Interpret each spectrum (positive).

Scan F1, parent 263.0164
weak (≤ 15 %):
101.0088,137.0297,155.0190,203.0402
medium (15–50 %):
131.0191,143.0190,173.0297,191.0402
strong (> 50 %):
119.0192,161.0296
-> Unknown. Energy setting: 27.5.

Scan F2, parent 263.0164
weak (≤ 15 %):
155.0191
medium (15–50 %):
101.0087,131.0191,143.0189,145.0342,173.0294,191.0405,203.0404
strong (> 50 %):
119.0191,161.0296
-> No confident match or formula. Energy setting: 27.5.

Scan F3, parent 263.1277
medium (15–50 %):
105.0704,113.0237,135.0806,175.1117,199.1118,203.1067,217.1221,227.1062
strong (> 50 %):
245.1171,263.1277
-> Ion C15H19O4+, likely [M+H]+ of C15H18O4; structure open. Estimated probability 0.82. Energy setting: 27.5.
Assigned peaks: 105.0704 C8H9+; 113.0237 C5H5O3+; 135.0806 C9H11O+; 175.1117 C12H15O+ (loss of C3H4O3); 199.1118 C14H15O+ (loss of CH2O2 + H2O); 203.1067 C13H15O2+ (loss of C2H4O2); 217.1221 C14H17O2+ (loss of CH2O2); 227.1062 C15H15O2+ (loss of 2 H2O); 245.1171 C15H17O3+ (loss of H2O); 263.1277 C15H19O4+ precursor

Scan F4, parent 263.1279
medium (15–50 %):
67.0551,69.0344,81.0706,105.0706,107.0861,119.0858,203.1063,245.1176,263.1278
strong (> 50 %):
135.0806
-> The ion is C15H19O4+. Estimated probability 1.00. Energy setting: 27.5.
Assigned peaks: 67.0551 C5H7+; 69.0344 C4H5O+; 81.0706 C6H9+; 105.0706 C8H9+; 107.0861 C8H11+; 119.0858 C9H11+; 135.0806 C9H11O+; 203.1063 C13H15O2+ (loss of C2H4O2); 245.1176 C15H17O3+ (loss of H2O); 263.1278 C15H19O4+ precursor

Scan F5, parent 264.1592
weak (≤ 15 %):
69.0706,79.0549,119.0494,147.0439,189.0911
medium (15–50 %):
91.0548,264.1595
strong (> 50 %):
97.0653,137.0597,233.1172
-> The ion is C15H22NO3+. Estimated probability 1.00. Energy setting: 27.5.
Assigned peaks: 69.0706 C5H9+; 79.0549 C6H7+; 91.0548 C7H7+; 97.0653 C6H9O+; 119.0494 C8H7O+; 137.0597 C8H9O2+; 147.0439 C9H7O2+; 189.0911 C12H13O2+ (loss of C3H9NO); 233.1172 C14H17O3+ (loss of CH5N); 264.1595 C15H22NO3+ precursor

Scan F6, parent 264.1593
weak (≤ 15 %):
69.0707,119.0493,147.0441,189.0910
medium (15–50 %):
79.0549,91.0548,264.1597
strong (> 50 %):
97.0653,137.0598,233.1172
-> The ion is C15H22NO3+. Estimated probability 1.00. Energy setting: 27.5.
Assigned peaks: 69.0707 C5H9+; 79.0549 C6H7+; 91.0548 C7H7+; 97.0653 C6H9O+; 119.0493 C8H7O+; 137.0598 C8H9O2+; 147.0441 C9H7O2+; 189.0910 C12H13O2+ (loss of C3H9NO); 233.1172 C14H17O3+ (loss of CH5N); 264.1597 C15H22NO3+ precursor

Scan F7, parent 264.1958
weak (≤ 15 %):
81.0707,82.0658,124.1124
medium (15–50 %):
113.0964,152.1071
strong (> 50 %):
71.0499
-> The ion is C16H26NO2+. Estimated probability 0.98. Energy setting: 27.5.
Assigned peaks: 71.0499 C4H7O+; 81.0707 C6H9+; 82.0658 C5H8N+; 113.0964 C7H13O+; 124.1124 C8H14N+; 152.1071 C9H14NO+

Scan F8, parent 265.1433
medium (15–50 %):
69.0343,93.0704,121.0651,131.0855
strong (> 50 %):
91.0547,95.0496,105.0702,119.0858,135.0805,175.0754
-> The ion is C15H21O4+. Estimated probability 1.00. Energy setting: 27.5.
Assigned peaks: 69.0343 C4H5O+; 91.0547 C7H7+; 93.0704 C7H9+; 95.0496 C6H7O+; 105.0702 C8H9+; 119.0858 C9H11+; 121.0651 C8H9O+; 131.0855 C10H11+; 135.0805 C9H11O+; 175.0754 C11H11O2+ (loss of C4H10O2)

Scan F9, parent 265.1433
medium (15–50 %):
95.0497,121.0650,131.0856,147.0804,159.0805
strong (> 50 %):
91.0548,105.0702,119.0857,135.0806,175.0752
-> The ion is C15H21O4+. Estimated probability 1.00. Energy setting: 27.5.
Assigned peaks: 91.0548 C7H7+; 95.0497 C6H7O+; 105.0702 C8H9+; 119.0857 C9H11+; 121.0650 C8H9O+; 131.0856 C10H11+; 135.0806 C9H11O+; 147.0804 C10H11O+; 159.0805 C11H11O+; 175.0752 C11H11O2+ (loss of C4H10O2)

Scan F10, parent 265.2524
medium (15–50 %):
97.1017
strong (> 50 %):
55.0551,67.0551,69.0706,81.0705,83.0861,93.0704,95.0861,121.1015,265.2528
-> Ion C18H33O+, likely [M+H-H2O]+ of C18H34O2; structure open. Likely class: Fatty Acyls. Estimated probability 0.93. Energy setting: 27.5.
Assigned peaks: 55.0551 C4H7+; 67.0551 C5H7+; 69.0706 C5H9+; 81.0705 C6H9+; 83.0861 C6H11+; 93.0704 C7H9+; 95.0861 C7H11+; 97.1017 C7H13+; 121.1015 C9H13+; 265.2528 C18H33O+ precursor

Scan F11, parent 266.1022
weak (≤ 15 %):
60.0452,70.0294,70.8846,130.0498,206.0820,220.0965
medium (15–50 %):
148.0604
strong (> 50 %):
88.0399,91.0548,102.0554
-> Ion C13H16NO5+, likely [M+H]+ of C13H15NO5; structure open. Likely class: Carboxylic acids and derivatives. Estimated probability 0.99. Energy setting: 27.5.
Assigned peaks: 60.0452 C2H6NO+; 88.0399 C3H6NO2+; 91.0548 C7H7+; 102.0554 C4H8NO2+; 148.0604 C5H10NO4+; 220.0965 C12H14NO3+ (loss of CH2O2)

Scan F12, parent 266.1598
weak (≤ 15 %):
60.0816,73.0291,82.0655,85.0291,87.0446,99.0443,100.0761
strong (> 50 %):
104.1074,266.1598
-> Ion C11H24NO6+, likely [M]+ of C11H24NO6; structure open. Likely class: Organooxygen compounds. Estimated probability 0.94. Energy setting: 27.5.
Structure candidates for C11H24NO6 [M]+, most likely first: C[N+](C)(C)CCOC1OC(CO)C(O)C(O)C1O, p=49%; C[N+](C)(C)CCOC1(CO)OC(CO)C(O)C1O (in silico), p=5%; other, p=46%
Assigned peaks: 60.0816 C3H10N+; 100.0761 C5H10NO+; 104.1074 C5H14NO+; 266.1598 C11H24NO6+ precursor

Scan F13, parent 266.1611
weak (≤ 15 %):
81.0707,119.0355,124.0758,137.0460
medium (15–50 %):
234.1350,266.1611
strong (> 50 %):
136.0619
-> Ion C12H20N5O2+, likely [M+H]+ of C12H19N5O2; structure open. Likely class: Imidazopyrimidines. Estimated probability 0.99. Energy setting: 27.5.
Assigned peaks: 81.0707 C6H9+; 136.0619 C5H6N5+; 234.1350 C11H16N5O+ (loss of CH4O); 266.1611 C12H20N5O2+ precursor

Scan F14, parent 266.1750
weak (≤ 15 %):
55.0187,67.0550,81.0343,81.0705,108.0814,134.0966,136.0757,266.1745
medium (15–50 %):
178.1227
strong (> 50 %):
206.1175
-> The ion is C15H24NO3+. Estimated probability 0.99. Energy setting: 27.5.
Assigned peaks: 55.0187 C3H3O+; 67.0550 C5H7+; 81.0343 C5H5O+; 81.0705 C6H9+; 108.0814 C7H10N+; 134.0966 C9H12N+; 136.0757 C8H10NO+; 178.1227 C11H16NO+ (loss of C4H8O2); 206.1175 C12H16NO2+ (loss of C3H8O); 266.1745 C15H24NO3+ precursor

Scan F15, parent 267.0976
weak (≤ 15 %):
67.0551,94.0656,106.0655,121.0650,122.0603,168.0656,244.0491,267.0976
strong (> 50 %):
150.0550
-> Ion C12H15N2O5+, likely [M+H]+ of C12H14N2O5; structure open. Estimated probability 0.76. Energy setting: 27.5.
Assigned peaks: 94.0656 C6H8N+; 122.0603 C7H8NO+; 150.0550 C8H8NO2+; 267.0976 C12H15N2O5+ precursor

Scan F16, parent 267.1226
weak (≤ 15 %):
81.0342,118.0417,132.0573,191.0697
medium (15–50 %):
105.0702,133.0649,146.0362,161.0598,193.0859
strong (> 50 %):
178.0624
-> The ion is C14H19O5+. Estimated probability 0.99. Energy setting: 27.5.
Assigned peaks: 81.0342 C5H5O+; 105.0702 C8H9+; 133.0649 C9H9O+; 146.0362 C9H6O2+•; 161.0598 C10H9O2+; 178.0624 C10H10O3+•; 191.0697 C11H11O3+ (loss of C3H8O2); 193.0859 C11H13O3+ (loss of C3H6O2)

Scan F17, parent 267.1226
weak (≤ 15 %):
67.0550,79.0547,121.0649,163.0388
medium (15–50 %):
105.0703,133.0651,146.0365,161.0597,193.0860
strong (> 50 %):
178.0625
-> The ion is C14H19O5+. Estimated probability 0.99. Energy setting: 27.5.
Assigned peaks: 67.0550 C5H7+; 79.0547 C6H7+; 105.0703 C8H9+; 121.0649 C8H9O+; 133.0651 C9H9O+; 146.0365 C9H6O2+•; 161.0597 C10H9O2+; 163.0388 C9H7O3+; 178.0625 C10H10O3+•; 193.0860 C11H13O3+ (loss of C3H6O2)

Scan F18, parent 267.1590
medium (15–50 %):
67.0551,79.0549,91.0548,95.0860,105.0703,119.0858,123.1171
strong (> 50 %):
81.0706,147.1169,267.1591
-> The ion is C15H23O4+. Estimated probability 1.00. Energy setting: 27.5.
Assigned peaks: 67.0551 C5H7+; 79.0549 C6H7+; 81.0706 C6H9+; 91.0548 C7H7+; 95.0860 C7H11+; 105.0703 C8H9+; 119.0858 C9H11+; 123.1171 C9H15+; 147.1169 C11H15+; 267.1591 C15H23O4+ precursor

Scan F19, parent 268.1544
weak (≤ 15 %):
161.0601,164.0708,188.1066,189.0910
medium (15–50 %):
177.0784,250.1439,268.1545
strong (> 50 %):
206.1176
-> Ion formula probably C14H22NO4+. Estimated probability 0.67. Energy setting: 27.5.
Assigned peaks: 177.0784 C10H11NO2+•; 206.1176 C12H16NO2+ (loss of C2H6O2); 250.1439 C14H20NO3+ (loss of H2O); 268.1545 C14H22NO4+ precursor

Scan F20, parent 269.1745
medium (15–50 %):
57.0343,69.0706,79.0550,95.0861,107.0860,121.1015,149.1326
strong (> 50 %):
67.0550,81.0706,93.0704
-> The ion is C15H25O4+. Estimated probability 1.00. Energy setting: 27.5.
Assigned peaks: 57.0343 C3H5O+; 67.0550 C5H7+; 69.0706 C5H9+; 79.0550 C6H7+; 81.0706 C6H9+; 93.0704 C7H9+; 95.0861 C7H11+; 107.0860 C8H11+; 121.1015 C9H13+; 149.1326 C11H17+

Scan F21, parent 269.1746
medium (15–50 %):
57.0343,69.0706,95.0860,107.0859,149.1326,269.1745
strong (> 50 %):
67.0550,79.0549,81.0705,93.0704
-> The ion is C15H25O4+. Estimated probability 1.00. Energy setting: 27.5.
Assigned peaks: 57.0343 C3H5O+; 67.0550 C5H7+; 69.0706 C5H9+; 79.0549 C6H7+; 81.0705 C6H9+; 93.0704 C7H9+; 95.0860 C7H11+; 107.0859 C8H11+; 149.1326 C11H17+; 269.1745 C15H25O4+ precursor

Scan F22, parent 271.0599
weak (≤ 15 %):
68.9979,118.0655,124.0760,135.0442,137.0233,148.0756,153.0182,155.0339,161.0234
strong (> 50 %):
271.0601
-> The ion is C15H11O5+. Estimated probability 1.00. Energy setting: 27.5.
Assigned peaks: 68.9979 C3HO2+; 135.0442 C8H7O2+; 137.0233 C7H5O3+; 153.0182 C7H5O4+; 155.0339 C7H7O4+; 161.0234 C9H5O3+; 271.0601 C15H11O5+ precursor

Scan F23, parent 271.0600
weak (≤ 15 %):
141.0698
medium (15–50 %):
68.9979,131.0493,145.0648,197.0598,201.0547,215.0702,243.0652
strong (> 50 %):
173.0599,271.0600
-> The ion is C15H11O5+. Estimated probability 1.00. Energy setting: 27.5.
Assigned peaks: 68.9979 C3HO2+; 131.0493 C9H7O+; 141.0698 C11H9+; 173.0599 C11H9O2+ (loss of C4H2O3); 197.0598 C13H9O2+ (loss of C2H2O3); 201.0547 C12H9O3+ (loss of C3H2O2); 215.0702 C13H11O3+ (loss of C2O2); 243.0652 C14H11O4+ (loss of CO); 271.0600 C15H11O5+ precursor

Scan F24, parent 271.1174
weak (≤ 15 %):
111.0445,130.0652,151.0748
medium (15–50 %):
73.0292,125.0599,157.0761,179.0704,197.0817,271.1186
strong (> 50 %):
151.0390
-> Ion C13H19O6+, likely [M+H]+ of C13H18O6; structure open. Estimated probability 0.95. Energy setting: 27.5.
Structure candidates for C13H18O6 [M+H]+, most likely first: COc1cc(C(=O)CCOCC(O)CO)ccc1O (in silico), p=18%; other, p=82%
Assigned peaks: 73.0292 C3H5O2+; 111.0445 C6H7O2+; 125.0599 C7H9O2+; 151.0390 C8H7O3+; 151.0748 C9H11O2+; 179.0704 C10H11O3+ (loss of C3H8O3); 197.0817 C10H13O4+ (loss of C3H6O2); 271.1186 C13H19O6+ precursor

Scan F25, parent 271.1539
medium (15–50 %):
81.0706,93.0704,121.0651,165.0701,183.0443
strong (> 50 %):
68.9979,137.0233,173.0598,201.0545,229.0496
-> The ion is C14H23O5+. Estimated probability 0.95. Energy setting: 27.5.
Assigned peaks: 68.9979 C3HO2+; 81.0706 C6H9+; 93.0704 C7H9+; 121.0651 C8H9O+; 137.0233 C7H5O3+; 173.0598 C11H9O2+ (loss of C3H14O3)

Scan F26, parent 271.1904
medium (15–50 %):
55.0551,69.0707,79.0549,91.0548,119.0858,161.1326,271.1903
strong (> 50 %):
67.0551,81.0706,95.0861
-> The ion is C15H27O4+. Estimated probability 1.00. Energy setting: 27.5.
Assigned peaks: 55.0551 C4H7+; 67.0551 C5H7+; 69.0707 C5H9+; 79.0549 C6H7+; 81.0706 C6H9+; 91.0548 C7H7+; 95.0861 C7H11+; 119.0858 C9H11+; 161.1326 C12H17+; 271.1903 C15H27O4+ precursor

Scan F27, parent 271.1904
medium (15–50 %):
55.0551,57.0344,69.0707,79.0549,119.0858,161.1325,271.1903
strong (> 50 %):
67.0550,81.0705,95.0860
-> The ion is C15H27O4+. Estimated probability 1.00. Energy setting: 27.5.
Assigned peaks: 55.0551 C4H7+; 57.0344 C3H5O+; 67.0550 C5H7+; 69.0707 C5H9+; 79.0549 C6H7+; 81.0705 C6H9+; 95.0860 C7H11+; 119.0858 C9H11+; 161.1325 C12H17+; 271.1903 C15H27O4+ precursor

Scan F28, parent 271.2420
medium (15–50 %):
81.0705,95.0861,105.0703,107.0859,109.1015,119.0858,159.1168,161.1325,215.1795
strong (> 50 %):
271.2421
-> The ion is C20H31+. Estimated probability 1.00. Energy setting: 27.5.
Assigned peaks: 81.0705 C6H9+; 95.0861 C7H11+; 105.0703 C8H9+; 107.0859 C8H11+; 109.1015 C8H13+; 119.0858 C9H11+; 159.1168 C12H15+; 161.1325 C12H17+; 215.1795 C16H23+ (loss of C4H8); 271.2421 C20H31+ precursor

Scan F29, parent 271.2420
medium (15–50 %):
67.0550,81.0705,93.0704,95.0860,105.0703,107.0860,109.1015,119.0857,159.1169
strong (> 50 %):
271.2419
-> The ion is C20H31+. Estimated probability 1.00. Energy setting: 27.5.
Assigned peaks: 67.0550 C5H7+; 81.0705 C6H9+; 93.0704 C7H9+; 95.0860 C7H11+; 105.0703 C8H9+; 107.0860 C8H11+; 109.1015 C8H13+; 119.0857 C9H11+; 159.1169 C12H15+; 271.2419 C20H31+ precursor

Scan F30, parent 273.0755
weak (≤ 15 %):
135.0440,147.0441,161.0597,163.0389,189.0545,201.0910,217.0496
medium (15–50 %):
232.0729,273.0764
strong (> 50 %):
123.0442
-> Ion C15H13O5+, likely [M+H]+ of C15H12O5; structure open. Estimated probability 0.84. Energy setting: 27.5.
Assigned peaks: 123.0442 C7H7O2+; 135.0440 C8H7O2+; 147.0441 C9H7O2+; 161.0597 C10H9O2+; 163.0389 C9H7O3+; 189.0545 C11H9O3+ (loss of C4H4O2); 201.0910 C13H13O2+ (loss of C2O3); 217.0496 C12H9O4+ (loss of C3H4O); 232.0729 C13H12O4+•; 273.0764 C15H13O5+ precursor

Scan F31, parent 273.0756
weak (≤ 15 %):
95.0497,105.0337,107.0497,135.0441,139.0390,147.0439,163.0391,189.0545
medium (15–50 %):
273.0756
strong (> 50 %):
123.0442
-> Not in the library, but it fragments like Melilitocarpan B (COc1ccc2c(c1O)OCC1c3ccc(O)cc3OC21) offset by -14.0157 = -CH2. 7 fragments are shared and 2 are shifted. Formula C15H12O5, [M+H]+. Likely change: one CH2 fewer (demethylated form or lower homolog). The link is tentative. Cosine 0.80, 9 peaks. Energy setting: 27.5.
Assigned peaks: 95.0497 C6H7O+; 123.0442 C7H7O2+; 135.0441 C8H7O2+; 139.0390 C7H7O3+; 147.0439 C9H7O2+; 163.0391 C9H7O3+; 273.0756 C15H13O5+ precursor

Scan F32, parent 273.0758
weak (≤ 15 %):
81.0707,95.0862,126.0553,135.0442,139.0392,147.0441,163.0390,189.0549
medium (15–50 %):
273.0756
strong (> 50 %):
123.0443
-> Ion C15H13O5+, likely [M+H]+ of C15H12O5; structure open. Estimated probability 0.76. Energy setting: 27.5.
Assigned peaks: 123.0443 C7H7O2+; 135.0442 C8H7O2+; 139.0392 C7H7O3+; 147.0441 C9H7O2+; 163.0390 C9H7O3+; 189.0549 C11H9O3+ (loss of C4H4O2); 273.0756 C15H13O5+ precursor

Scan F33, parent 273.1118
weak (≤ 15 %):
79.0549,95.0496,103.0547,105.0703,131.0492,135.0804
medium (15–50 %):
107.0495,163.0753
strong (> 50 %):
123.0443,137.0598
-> The ion is C16H17O4+. Likely class: Isoflavonoids. Estimated probability 1.00. Energy setting: 27.5.
Assigned peaks: 79.0549 C6H7+; 95.0496 C6H7O+; 103.0547 C8H7+; 105.0703 C8H9+; 107.0495 C7H7O+; 123.0443 C7H7O2+; 131.0492 C9H7O+; 135.0804 C9H11O+; 137.0598 C8H9O2+; 163.0753 C10H11O2+

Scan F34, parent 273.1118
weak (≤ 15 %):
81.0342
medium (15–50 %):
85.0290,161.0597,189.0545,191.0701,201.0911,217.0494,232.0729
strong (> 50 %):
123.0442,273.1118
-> The ion is C16H17O4+. Estimated probability 0.96. Energy setting: 27.5.
Assigned peaks: 81.0342 C5H5O+; 85.0290 C4H5O2+; 123.0442 C7H7O2+; 161.0597 C10H9O2+; 189.0545 C11H9O3+ (loss of C5H8O); 191.0701 C11H11O3+ (loss of C5H6O); 201.0911 C13H13O2+ (loss of C3H4O2); 217.0494 C12H9O4+ (loss of C4H8); 232.0729 C13H12O4+•; 273.1118 C16H17O4+ precursor

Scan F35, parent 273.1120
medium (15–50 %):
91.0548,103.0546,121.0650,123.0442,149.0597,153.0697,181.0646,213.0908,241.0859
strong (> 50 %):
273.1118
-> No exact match. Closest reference: Rhapontigenin, COc1ccc(C=Cc2cc(O)cc(O)c2)cc1O ([M+H]+ 259.0965), shifted by +14.0157 (+CH2). (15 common, 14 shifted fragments) Likely C16H16O4, observed as [M+H]+. The formula is firmer than the structure. Energy setting: 27.5.
Assigned peaks: 91.0548 C7H7+; 121.0650 C8H9O+; 123.0442 C7H7O2+; 149.0597 C9H9O2+; 153.0697 C12H9+; 181.0646 C13H9O+ (loss of C3H8O3); 213.0908 C14H13O2+ (loss of C2H4O2); 241.0859 C15H13O3+ (loss of CH4O); 273.1118 C16H17O4+ precursor

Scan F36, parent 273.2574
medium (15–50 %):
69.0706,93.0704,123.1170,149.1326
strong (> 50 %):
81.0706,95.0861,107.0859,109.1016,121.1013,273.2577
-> The ion is C20H33+. Estimated probability 1.00. Energy setting: 27.5.
Assigned peaks: 69.0706 C5H9+; 81.0706 C6H9+; 93.0704 C7H9+; 95.0861 C7H11+; 107.0859 C8H11+; 109.1016 C8H13+; 121.1013 C9H13+; 123.1170 C9H15+; 149.1326 C11H17+; 273.2577 C20H33+ precursor

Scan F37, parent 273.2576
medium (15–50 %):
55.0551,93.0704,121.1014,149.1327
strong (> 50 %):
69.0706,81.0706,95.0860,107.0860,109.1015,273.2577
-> The ion is C20H33+. Estimated probability 1.00. Energy setting: 27.5.
Assigned peaks: 55.0551 C4H7+; 69.0706 C5H9+; 81.0706 C6H9+; 93.0704 C7H9+; 95.0860 C7H11+; 107.0860 C8H11+; 109.1015 C8H13+; 121.1014 C9H13+; 149.1327 C11H17+; 273.2577 C20H33+ precursor

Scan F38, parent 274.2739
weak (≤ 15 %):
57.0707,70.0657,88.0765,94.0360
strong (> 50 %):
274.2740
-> Ion C16H36NO2+, likely [M+H]+ of C16H35NO2; structure open. Estimated probability 0.96. Energy setting: 27.5.
Structure candidates, most likely first: Lauryldiethanolamine, CCCCCCCCCCCCN(CCO)CCO as [M+H]+, p=48%; Palmitic acid, CCCCCCCCCCCCCCCC(=O)O as [M+NH4]+, p=14%; other, p=38%
Assigned peaks: 57.0707 C4H9+; 70.0657 C4H8N+; 88.0765 C4H10NO+; 274.2740 C16H36NO2+ precursor

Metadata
Species named by the depositors: Indigofera bungeana
Instrument: Q Exactive
Data set: Reference metabolome of Indigofera bungeana, several tissues, redundant spectra removed
